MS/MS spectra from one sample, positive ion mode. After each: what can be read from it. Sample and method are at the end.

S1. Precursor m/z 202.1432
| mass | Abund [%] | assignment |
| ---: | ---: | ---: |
| 86.098 | 30 | C5H12N+ |
| 132.102 | 100 | C6H14NO2+ |
| 156.139 | 35 | C9H18NO+ |
| 184.134 | 14 | C10H18NO2+ |
| 202.144 | 45 | C10H20NO3+ precursor |
Interpretation: The ion is C10H20NO3+. Class: Carboxylic acids and derivatives. Estimated probability 0.92. Eluted at 852 s.

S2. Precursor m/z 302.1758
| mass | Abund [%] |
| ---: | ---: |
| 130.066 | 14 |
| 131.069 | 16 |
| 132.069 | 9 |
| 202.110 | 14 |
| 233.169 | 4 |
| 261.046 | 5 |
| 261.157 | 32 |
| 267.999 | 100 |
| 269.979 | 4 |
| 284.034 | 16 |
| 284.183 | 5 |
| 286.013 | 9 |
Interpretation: Not annotated. Eluted at 883 s.

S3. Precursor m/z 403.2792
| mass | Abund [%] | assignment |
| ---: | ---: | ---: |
| 86.100 | 6 |  |
| 123.122 | 5 |  |
| 132.099 | 61 |  |
| 143.095 | 10 |  |
| 145.046 | 5 |  |
| 156.137 | 31 | C9H18NO+ |
| 184.133 | 38 | C10H18NO2+ |
| 190.125 | 5 |  |
| 202.109 | 21 | C9H16NO4+ |
| 202.145 | 100 | C10H20NO3+ |
| 203.112 | 6 |  |
| 216.122 | 9 | C10H18NO4+ |
| 228.154 | 4 |  |
| 245.161 | 6 |  |
| 284.698 | 6 |  |
| 285.175 | 5 |  |
| 302.204 | 9 |  |
| 311.123 | 11 |  |
| 311.153 | 8 |  |
| 312.216 | 5 | C17H30NO4+ |
| 329.150 | 13 |  |
| 373.199 | 5 |  |
| 384.724 | 8 |  |
| 385.054 | 4 |  |
| 385.244 | 6 |  |
| 385.274 | 4 | C20H37N2O5+ |
| 385.721 | 4 |  |
| 403.278 | 35 | C20H39N2O6+ precursor |
Interpretation: The ion is C20H39N2O6+. Class: Carboxylic acids and derivatives. Estimated probability 1.00. Eluted at 853 s.

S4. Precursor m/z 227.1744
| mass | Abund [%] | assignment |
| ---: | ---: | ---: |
| 86.098 | 10 | C5H12N+ |
| 114.092 | 1 | C6H12NO+ |
| 154.159 | 11 | C10H20N+ |
| 182.154 | 19 | C11H20NO+ |
| 199.181 | 26 | C11H23N2O+ |
| 227.175 | 100 | C12H23N2O2+ precursor |
Interpretation: The ion is C12H23N2O2+. Class: Carboxylic acids and derivatives. May be an in-source fragment. Estimated probability 1.00. Eluted at 858 s.

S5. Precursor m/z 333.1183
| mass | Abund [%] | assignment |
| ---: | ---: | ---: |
| 81.075 | 5 |  |
| 99.046 | 8 |  |
| 115.040 | 7 |  |
| 123.115 | 19 |  |
| 143.093 | 5 |  |
| 145.051 | 13 |  |
| 159.072 | 8 | C7H9F2N2+ |
| 161.059 | 5 | C8H8F3+ |
| 174.072 | 30 |  |
| 175.075 | 20 | C9H10F3+ |
| 189.073 | 17 | C12H10FO+ |
| 192.086 | 100 |  |
| 193.089 | 71 |  |
| 193.147 | 5 |  |
| 201.116 | 10 |  |
| 202.111 | 20 |  |
| 215.110 | 5 |  |
| 216.117 | 7 | C14H15FN+ |
| 228.139 | 4 |  |
| 233.112 | 11 |  |
| 243.149 | 6 |  |
| 250.162 | 4 |  |
| 259.139 | 7 |  |
| 260.109 | 4 |  |
| 284.187 | 8 |  |
| 289.164 | 5 |  |
| 302.184 | 6 |  |
| 315.107 | 6 | C18H14F3N2+ |
| 315.228 | 6 |  |
| 327.217 | 5 |  |
Interpretation: Formula C18H15F3N2O ([M+H]+), rings plus double bonds: 11. No structure assigned. Eluted at 851 s.

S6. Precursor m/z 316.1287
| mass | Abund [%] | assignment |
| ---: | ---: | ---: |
| 123.115 | 4 |  |
| 132.043 | 3 |  |
| 143.097 | 4 |  |
| 145.049 | 4 | C6H9O4+ |
| 146.061 | 7 | C9H8NO+ |
| 153.064 | 5 | C7H9N2O2+ |
| 153.083 | 5 |  |
| 154.073 | 69 |  |
| 159.068 | 4 |  |
| 162.055 | 6 | C9H8NO2+ |
| 173.068 | 6 |  |
| 179.078 | 4 |  |
| 184.137 | 3 |  |
| 195.075 | 14 | C9H11N2O3+ |
| 202.111 | 20 |  |
| 216.119 | 4 |  |
| 253.093 | 7 |  |
| 253.151 | 3 |  |
| 270.115 | 8 |  |
| 272.138 | 8 | C15H18N3O2+ |
| 282.127 | 13 |  |
| 288.129 | 4 |  |
| 298.121 | 42 | C16H16N3O3+ |
| 299.126 | 5 |  |
| 299.139 | 5 |  |
| 316.130 | 100 | C16H18N3O4+ precursor |
Interpretation: C16H18N3O4+; most likely C16H17N3O4 as [M+H]+. No structure assigned. Estimated probability 0.96. Eluted at 832 s.
Structure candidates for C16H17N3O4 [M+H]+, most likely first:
- Asperochramide D, O=C1NC(CC2(O)C(=O)Nc3ccccc32)C(=O)N2CCCC12 11%
- something else 89%

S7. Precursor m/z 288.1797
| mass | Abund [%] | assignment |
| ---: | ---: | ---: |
| 72.086 | 5 |  |
| 74.059 | 5 | C3H8NO+ |
| 81.070 | 6 | C6H9+ |
| 100.074 | 30 | C5H10NO+ |
| 115.042 | 5 |  |
| 123.117 | 29 | C9H15+ |
| 133.052 | 8 |  |
| 138.122 | 3 |  |
| 143.094 | 2 |  |
| 156.137 | 54 | C9H18NO+ |
| 202.105 | 9 |  |
| 225.179 | 3 |  |
| 243.153 | 4 |  |
| 245.140 | 3 | C12H21O5+ |
| 247.023 | 4 |  |
| 255.147 | 4 |  |
| 255.169 | 5 |  |
| 288.179 | 100 | C14H26NO5+ precursor |
Interpretation: C14H26NO5+; most likely C14H25NO5 as [M+H]+. No structure assigned. Estimated probability 0.90. Eluted at 823 s.
Structure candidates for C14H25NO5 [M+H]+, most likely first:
- COC(=O)CCC(=O)OC1CC(C)(C)N(O)C(C)(C)C1 8%
- CC1(C)CC(OC(=O)CCCC(=O)O)CC(C)(C)N1O (in silico) 6%
- CC(CC(=O)O)C(=O)OC1CC(C)(C)N(O)C(C)(C)C1 5%
- something else 81%

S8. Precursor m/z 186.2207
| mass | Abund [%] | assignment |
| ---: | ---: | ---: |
| 57.073 | 44 |  |
| 71.088 | 44 |  |
| 83.085 | 6 | C6H11+ |
| 85.103 | 65 | C6H13+ |
| 97.101 | 5 | C7H13+ |
| 99.118 | 55 | C7H15+ |
| 113.133 | 39 | C8H17+ |
| 144.958 | 4 |  |
| 168.143 | 3 |  |
| 169.123 | 11 |  |
| 169.196 | 66 | C12H25+ |
| 186.221 | 100 | C12H28N+ precursor |
Interpretation: The ion is C12H28N+. Estimated probability 1.00. Eluted at 894 s.

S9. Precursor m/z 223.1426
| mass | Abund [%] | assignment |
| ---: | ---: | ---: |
| 149.018 | 3 |  |
| 167.155 | 6 | C10H19N2+ |
| 177.059 | 6 |  |
| 177.100 | 3 |  |
| 195.148 | 56 | C11H19N2O+ |
| 207.033 | 31 |  |
| 223.144 | 100 | C12H19N2O2+ precursor |
Interpretation: The ion is C12H19N2O2+. Estimated probability 0.97. Eluted at 868 s.

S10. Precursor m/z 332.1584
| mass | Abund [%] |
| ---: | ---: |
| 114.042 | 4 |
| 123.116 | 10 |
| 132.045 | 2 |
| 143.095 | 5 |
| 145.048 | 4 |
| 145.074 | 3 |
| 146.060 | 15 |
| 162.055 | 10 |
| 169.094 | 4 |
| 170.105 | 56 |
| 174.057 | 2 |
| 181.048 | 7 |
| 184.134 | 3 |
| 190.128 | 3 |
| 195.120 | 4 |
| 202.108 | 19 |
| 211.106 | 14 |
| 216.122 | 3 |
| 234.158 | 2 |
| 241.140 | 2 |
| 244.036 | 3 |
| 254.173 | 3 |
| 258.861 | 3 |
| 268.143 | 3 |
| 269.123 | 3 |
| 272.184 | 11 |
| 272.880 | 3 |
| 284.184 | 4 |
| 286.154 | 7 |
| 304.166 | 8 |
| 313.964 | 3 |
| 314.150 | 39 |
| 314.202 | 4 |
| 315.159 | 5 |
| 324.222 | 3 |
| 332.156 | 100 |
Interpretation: Unknown. Eluted at 872 s.

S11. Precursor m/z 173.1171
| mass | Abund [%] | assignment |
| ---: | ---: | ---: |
| 67.056 | 8 | C5H7+ |
| 109.100 | 26 | C8H13+ |
| 128.951 | 5 |  |
| 137.095 | 6 | C9H13O+ |
| 155.106 | 100 | C9H15O2+ |
Interpretation: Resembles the [M+H]+ spectrum of swainsonine (OC1CN2CCCC(O)C2C1O, m/z 174.1125); the precursor differs by +CH -N. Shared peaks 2, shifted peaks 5. So [M+H]+ of C9H16O3. The scaffold is a hypothesis. Eluted at 877 s.

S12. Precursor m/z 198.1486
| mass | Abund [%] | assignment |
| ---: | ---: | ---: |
| 129.004 | 3 |  |
| 129.070 | 2 |  |
| 135.117 | 10 | C10H15+ |
| 152.017 | 3 |  |
| 152.143 | 12 | C10H18N+ |
| 153.128 | 7 | C10H17O+ |
| 157.034 | 9 |  |
| 163.111 | 2 | C11H15O+ |
| 170.154 | 7 | C10H20NO+ |
| 180.138 | 35 | C11H18NO+ |
| 181.123 | 4 | C11H17O2+ |
| 198.147 | 100 | C11H20NO2+ precursor |
Interpretation: The ion is C11H20NO2+. Estimated probability 1.00. Eluted at 863 s.
Structure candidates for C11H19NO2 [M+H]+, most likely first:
- azacyclododecane-2,12-dione, O=C1CCCCCCCCCC(=O)N1 15%
- something else 85%

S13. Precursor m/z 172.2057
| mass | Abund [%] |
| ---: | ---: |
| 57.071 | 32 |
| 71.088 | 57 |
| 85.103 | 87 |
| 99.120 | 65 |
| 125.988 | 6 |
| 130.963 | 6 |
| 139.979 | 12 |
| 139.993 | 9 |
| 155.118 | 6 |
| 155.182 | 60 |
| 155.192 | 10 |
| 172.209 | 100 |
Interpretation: No annotation. Eluted at 856 s.

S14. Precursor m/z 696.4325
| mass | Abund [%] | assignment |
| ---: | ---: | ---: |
| 89.059 | 40 | C4H9O2+ |
| 131.069 | 18 | C6H11O3+ |
| 133.087 | 100 | C6H13O3+ |
| 175.099 | 23 |  |
| 177.110 | 47 | C8H17O4+ |
| 221.147 | 10 |  |
| 538.253 | 4 |  |
| 679.397 | 40 |  |
| 679.414 | 12 | C30H63O16+ |
Interpretation: The ion is C30H66NO16+. Class: Organooxygen compounds. Estimated probability 0.99. Eluted at 819 s.

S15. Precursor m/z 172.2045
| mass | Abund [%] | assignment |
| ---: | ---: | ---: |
| 57.071 | 27 | C4H9+ |
| 71.087 | 29 | C5H11+ |
| 84.959 | 13 |  |
| 85.101 | 46 | C6H13+ |
| 99.116 | 26 | C7H15+ |
| 102.008 | 3 |  |
| 112.962 | 4 |  |
| 125.985 | 6 |  |
| 130.961 | 12 |  |
| 131.003 | 7 |  |
| 139.993 | 10 |  |
| 154.101 | 6 |  |
| 155.111 | 2 |  |
| 155.181 | 43 | C11H23+ |
| 172.204 | 100 | C11H26N+ precursor |
Interpretation: The ion is C11H26N+. Class: Organonitrogen compounds. Estimated probability 1.00. Eluted at 867 s.

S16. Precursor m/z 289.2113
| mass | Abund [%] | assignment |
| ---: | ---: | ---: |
| 74.064 | 3 |  |
| 86.097 | 6 | C5H12N+ |
| 89.058 | 3 |  |
| 143.112 | 6 |  |
| 169.133 | 3 | C9H17N2O+ |
| 187.144 | 64 | C9H19N2O2+ |
| 188.164 | 67 | C10H22NO2+ |
| 204.012 | 4 |  |
| 215.140 | 20 | C10H19N2O3+ |
| 271.204 | 12 | C14H27N2O3+ |
| 285.178 | 4 |  |
| 285.201 | 3 |  |
| 289.213 | 100 | C14H29N2O4+ precursor |
Interpretation: C14H29N2O4+; most likely C14H28N2O4 as [M+H]+. No structure assigned. Class: Carboxylic acids and derivatives. Estimated probability 0.98. Eluted at 850 s.

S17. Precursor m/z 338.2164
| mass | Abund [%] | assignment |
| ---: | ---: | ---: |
| 123.115 | 6 | C9H15+ |
| 202.109 | 10 |  |
| 215.128 | 85 |  |
| 259.151 | 10 | C13H23O5+ |
| 303.180 | 100 | C15H27O6+ |
| 320.162 | 5 |  |
| 320.176 | 5 |  |
| 321.187 | 7 | C15H29O7+ |
Interpretation: C15H32NO7+; most likely C15H28O7 as [M+NH4]+. No structure assigned. Estimated probability 0.97. Eluted at 887 s.
Structure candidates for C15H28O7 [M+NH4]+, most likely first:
- O=C(O)CCCCCCCC(=O)OCCOCCOCCO (in silico) 20%
- O=C(CCCCCCCC(=O)OCCOCCO)OCCO (in silico) 3%
- something else 77%

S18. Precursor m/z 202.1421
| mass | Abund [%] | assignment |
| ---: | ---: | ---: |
| 57.073 | 7 |  |
| 72.082 | 7 | C4H10N+ |
| 72.090 | 2 |  |
| 85.067 | 6 |  |
| 86.097 | 24 | C5H12N+ |
| 114.090 | 2 | C6H12NO+ |
| 114.968 | 2 |  |
| 118.088 | 31 | C5H12NO2+ |
| 132.101 | 24 | C6H14NO2+ |
| 143.955 | 4 |  |
| 143.968 | 2 |  |
| 145.061 | 3 |  |
| 156.099 | 40 |  |
| 156.139 | 43 | C9H18NO+ |
| 156.980 | 11 |  |
| 160.971 | 5 |  |
| 160.976 | 2 |  |
| 184.094 | 7 |  |
| 184.133 | 31 | C10H18NO2+ |
| 202.143 | 100 | C10H20NO3+ precursor |
Interpretation: C10H20NO3+; most likely C10H19NO3 as [M+H]+. No structure assigned. Class: Carboxylic acids and derivatives. Estimated probability 0.98. Eluted at 830 s.

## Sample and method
Instrument: TripleTOF 5600
This injection: method: TripleTOF 5600+ positive, Phenyl-Hexyl nanoLC; treatment: 1 M NaCl (optimal); run type: medium control; material: culture medium
Project: Untargeted Metabolomics of cell-free extracts from Aspergillus sydowii grown under low- and high-salt conditions
Accession: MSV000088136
